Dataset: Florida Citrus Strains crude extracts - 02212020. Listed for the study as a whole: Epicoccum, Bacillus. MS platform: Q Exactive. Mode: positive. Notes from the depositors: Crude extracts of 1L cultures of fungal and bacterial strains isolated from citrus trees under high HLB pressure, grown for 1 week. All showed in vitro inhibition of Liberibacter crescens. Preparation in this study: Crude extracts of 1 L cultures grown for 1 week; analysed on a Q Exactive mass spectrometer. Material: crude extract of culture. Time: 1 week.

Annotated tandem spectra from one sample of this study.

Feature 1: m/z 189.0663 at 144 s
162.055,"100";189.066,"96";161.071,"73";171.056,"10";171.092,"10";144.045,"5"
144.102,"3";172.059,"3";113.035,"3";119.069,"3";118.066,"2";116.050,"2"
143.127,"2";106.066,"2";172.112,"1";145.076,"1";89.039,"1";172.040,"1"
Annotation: Ion formula C10H9N2O2+; adduct and structure open. Estimated probability 0.99.
Peaks:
- 144.045: C9H6NO+ (loss of CH3NO)
- 161.071: C9H9N2O+ (loss of CO)
- 162.055: C9H8NO2+ (loss of HCN)
- 171.056: C10H7N2O+ (loss of H2O)
- 189.066: precursor

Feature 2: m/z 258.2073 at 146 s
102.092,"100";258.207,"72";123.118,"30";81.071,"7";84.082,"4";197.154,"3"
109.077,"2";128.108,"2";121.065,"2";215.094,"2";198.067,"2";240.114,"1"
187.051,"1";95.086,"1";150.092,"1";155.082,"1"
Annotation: Likely formula C14H27NO3 ([M+H]+, ion C14H28NO3+). Estimated probability 0.76.
Peaks:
- 81.071: C6H9+ (loss of C8H19NO3)
- 84.082: C5H10N+ (loss of C9H18O3)
- 102.092: C5H12NO+ (loss of C9H16O2)
- 123.118: C9H15+ (loss of C5H13NO3)
- 258.207: precursor
Ranked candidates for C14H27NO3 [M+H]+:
- CCC(=O)OC1CC(C)(C)N(CCO)C(C)(C)C1 (in silico) (0.06)
- CCOC(=O)C1CC(C)(C)N(CCO)C(C)(C)C1 (0.06)
- not listed (0.88)

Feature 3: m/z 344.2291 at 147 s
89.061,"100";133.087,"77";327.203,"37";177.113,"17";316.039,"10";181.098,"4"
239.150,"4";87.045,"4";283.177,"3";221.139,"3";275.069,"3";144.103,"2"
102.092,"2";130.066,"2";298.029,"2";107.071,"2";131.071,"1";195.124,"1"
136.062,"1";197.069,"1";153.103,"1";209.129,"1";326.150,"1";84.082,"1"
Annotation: [M+NH4]+ of C14H30O8: heptaethylene glycol, OCCOCCOCCOCCOCCOCCOCCO. Class: Organooxygen compounds. Estimated probability 0.95.
Peaks:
- 89.061: C4H9O2+ (piece *CCOCCO)
- 133.087: C6H13O3+ (piece *CCOCCOCCO)
- 177.113: C8H17O4+ (piece *CCOCCOCCOCCO)
- 327.203: C14H31O8+ (loss of NH3)
Ranked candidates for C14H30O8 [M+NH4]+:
- heptaethylene glycol, OCCOCCOCCOCCOCCOCCOCCO (0.95)
- not listed (0.05)
